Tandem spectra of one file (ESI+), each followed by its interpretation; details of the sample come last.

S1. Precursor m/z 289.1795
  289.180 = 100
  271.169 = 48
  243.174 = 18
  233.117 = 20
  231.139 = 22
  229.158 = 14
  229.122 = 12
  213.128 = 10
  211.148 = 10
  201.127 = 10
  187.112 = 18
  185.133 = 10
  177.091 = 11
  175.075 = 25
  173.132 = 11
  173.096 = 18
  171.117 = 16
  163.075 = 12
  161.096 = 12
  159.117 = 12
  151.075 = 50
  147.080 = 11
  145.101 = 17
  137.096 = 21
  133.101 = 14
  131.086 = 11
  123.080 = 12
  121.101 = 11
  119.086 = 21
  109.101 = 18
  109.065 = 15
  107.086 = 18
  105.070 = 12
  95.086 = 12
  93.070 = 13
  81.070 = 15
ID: Composition C18H25O3+; not identified further. Class: Prenol lipids. Confidence 1.00. Elutes at 9.5 min.

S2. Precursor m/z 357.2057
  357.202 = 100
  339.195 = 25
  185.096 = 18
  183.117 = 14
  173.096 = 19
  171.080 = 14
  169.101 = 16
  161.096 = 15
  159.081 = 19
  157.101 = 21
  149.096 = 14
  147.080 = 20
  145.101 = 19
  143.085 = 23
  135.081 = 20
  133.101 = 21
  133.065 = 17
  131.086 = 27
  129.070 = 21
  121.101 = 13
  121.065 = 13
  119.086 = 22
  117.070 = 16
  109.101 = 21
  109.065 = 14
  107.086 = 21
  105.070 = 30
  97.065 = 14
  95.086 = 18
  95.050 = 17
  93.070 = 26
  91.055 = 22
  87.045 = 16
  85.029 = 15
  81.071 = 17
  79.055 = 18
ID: Level 3: related to the [M+H-H2O]+ ion of Canrenoic acid, CC12CCC(=O)C=C1C=CC1C2CCC2(C)C1CCC2(O)CCC(=O)O, with +O (+15.9949 Da). Ion formula C22H29O4+. The formula is firmer than the structure. Elutes at 9.5 min.

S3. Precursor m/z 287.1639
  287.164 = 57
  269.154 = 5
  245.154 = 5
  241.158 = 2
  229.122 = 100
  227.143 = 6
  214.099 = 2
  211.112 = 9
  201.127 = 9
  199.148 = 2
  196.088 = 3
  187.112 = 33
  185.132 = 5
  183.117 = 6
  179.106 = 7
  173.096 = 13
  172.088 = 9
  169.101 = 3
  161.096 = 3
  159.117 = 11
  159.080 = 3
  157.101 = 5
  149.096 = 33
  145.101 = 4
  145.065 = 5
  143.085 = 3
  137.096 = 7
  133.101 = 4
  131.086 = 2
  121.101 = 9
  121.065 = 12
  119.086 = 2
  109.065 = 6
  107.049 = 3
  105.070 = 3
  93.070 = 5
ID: Main product ions: 229.122 C15H17O2+, 149.096 C10H13O+. Composition C18H23O3+; not identified further. Confidence 1.00. Elutes at 9.5 min.

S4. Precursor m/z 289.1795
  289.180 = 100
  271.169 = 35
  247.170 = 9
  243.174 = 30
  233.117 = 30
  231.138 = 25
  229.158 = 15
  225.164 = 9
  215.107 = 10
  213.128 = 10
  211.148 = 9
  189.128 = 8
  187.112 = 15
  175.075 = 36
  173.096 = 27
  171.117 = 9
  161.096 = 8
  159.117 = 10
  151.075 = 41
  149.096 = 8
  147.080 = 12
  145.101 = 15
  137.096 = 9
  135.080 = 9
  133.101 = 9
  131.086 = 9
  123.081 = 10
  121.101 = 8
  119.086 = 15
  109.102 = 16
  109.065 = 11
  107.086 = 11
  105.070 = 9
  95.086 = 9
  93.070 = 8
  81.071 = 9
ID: Assigned ions: 175.075 C11H11O2+, 151.075 C9H11O2+. Composition C18H25O3+; not identified further. Confidence 1.00. Elutes at 9.6 min.

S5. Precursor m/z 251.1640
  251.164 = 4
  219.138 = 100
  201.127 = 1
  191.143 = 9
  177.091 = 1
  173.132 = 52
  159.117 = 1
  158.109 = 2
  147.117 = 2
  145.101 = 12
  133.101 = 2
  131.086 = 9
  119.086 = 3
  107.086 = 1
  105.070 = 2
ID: Fragment formulas: 219.138 C14H19O2+, 191.143 C13H19O+, 173.132 C13H17+, 131.086 C10H11+. Ion C15H23O3+, likely [M+H]+ of C15H22O3; structure open. Confidence 0.96. Elutes at 9.6 min.
Possible structures for C15H22O3 [M+H]+ (probability): C=C1C2CCC(C)(C)C1CCC(=O)C2C(=O)OC: 0.06 | 3-(2-adamantyl)-2-(methoxymethyl)prop-2-enoic acid, COCC(=CC1C2CC3CC(C2)CC1C3)C(=O)O: 0.04 | other: 0.90

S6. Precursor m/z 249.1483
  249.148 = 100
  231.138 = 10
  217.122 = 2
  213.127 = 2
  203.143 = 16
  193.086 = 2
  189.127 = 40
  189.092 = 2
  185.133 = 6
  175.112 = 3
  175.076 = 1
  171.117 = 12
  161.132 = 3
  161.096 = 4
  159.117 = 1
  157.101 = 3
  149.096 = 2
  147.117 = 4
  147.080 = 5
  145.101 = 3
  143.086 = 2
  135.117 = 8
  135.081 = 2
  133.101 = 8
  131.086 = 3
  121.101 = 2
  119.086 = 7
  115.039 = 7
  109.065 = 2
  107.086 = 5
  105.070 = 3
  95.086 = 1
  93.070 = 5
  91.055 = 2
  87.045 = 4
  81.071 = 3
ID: Composition C15H21O3+; not identified further. Confidence 1.00. Elutes at 9.6 min.

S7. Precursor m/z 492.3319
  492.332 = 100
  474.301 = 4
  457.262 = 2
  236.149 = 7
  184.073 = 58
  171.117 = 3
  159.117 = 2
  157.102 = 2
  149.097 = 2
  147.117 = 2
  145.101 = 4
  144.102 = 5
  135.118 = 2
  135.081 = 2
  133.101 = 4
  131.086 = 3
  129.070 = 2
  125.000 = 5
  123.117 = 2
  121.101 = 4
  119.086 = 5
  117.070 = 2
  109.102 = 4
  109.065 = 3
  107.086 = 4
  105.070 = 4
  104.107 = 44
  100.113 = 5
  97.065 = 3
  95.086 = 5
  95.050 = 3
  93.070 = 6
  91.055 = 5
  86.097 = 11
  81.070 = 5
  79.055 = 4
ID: Lipid: LDGTS 18:5 (C28H45NO6, [M+H]+). Elutes at 9.7 min.

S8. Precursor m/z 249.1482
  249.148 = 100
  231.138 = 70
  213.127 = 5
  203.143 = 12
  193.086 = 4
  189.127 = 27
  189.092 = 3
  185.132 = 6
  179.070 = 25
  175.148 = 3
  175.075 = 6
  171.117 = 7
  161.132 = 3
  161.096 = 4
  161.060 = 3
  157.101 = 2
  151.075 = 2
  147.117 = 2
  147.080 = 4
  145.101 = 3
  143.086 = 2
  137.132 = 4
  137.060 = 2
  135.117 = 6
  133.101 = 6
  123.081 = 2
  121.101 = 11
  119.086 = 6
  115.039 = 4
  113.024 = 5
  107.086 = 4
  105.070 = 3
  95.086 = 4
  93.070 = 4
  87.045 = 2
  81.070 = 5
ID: Composition C15H21O3+; not identified further. Confidence 1.00. Elutes at 9.7 min.

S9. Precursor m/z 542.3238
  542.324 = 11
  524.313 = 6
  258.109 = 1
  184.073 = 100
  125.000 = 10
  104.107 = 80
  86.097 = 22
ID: Level 3: LPC 20:5 | C28H48NO7P | [M+H]+. Elutes at 9.8 min.

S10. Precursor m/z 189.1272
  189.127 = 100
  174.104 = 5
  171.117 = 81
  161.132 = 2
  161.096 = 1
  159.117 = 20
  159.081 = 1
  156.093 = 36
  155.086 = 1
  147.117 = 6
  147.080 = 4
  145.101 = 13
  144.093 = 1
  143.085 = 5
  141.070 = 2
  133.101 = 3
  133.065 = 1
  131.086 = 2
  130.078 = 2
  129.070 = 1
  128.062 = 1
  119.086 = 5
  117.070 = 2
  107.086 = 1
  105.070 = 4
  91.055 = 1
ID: Composition C13H17O+; not identified further. Possibly formed in the source. Confidence 1.00. Elutes at 9.8 min.

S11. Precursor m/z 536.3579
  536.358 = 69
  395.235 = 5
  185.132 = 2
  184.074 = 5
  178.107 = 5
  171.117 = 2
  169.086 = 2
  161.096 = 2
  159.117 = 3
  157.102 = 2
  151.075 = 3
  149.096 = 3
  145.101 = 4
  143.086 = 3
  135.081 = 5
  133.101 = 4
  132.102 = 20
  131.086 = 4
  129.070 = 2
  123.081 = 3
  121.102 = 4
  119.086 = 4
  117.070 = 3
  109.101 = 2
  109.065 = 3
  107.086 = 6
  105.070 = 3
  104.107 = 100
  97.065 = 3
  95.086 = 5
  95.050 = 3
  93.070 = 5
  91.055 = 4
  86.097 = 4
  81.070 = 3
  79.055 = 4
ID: Composition C30H50NO7+; not identified further. Confidence 0.99. Elutes at 9.8 min.

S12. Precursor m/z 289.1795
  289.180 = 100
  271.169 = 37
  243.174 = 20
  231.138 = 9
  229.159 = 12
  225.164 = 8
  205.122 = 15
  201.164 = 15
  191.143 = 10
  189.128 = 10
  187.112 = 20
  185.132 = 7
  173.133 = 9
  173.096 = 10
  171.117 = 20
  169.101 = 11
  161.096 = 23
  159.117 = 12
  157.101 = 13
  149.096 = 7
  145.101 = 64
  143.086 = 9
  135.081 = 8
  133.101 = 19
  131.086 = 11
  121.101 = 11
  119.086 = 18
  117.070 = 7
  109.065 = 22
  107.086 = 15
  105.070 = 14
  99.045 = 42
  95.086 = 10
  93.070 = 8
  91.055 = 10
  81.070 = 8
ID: Composition C18H25O3+; not identified further. Confidence 1.00. Elutes at 9.8 min.

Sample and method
Source given for the study: environmental samples
Instrument: Q Exactive
Preparation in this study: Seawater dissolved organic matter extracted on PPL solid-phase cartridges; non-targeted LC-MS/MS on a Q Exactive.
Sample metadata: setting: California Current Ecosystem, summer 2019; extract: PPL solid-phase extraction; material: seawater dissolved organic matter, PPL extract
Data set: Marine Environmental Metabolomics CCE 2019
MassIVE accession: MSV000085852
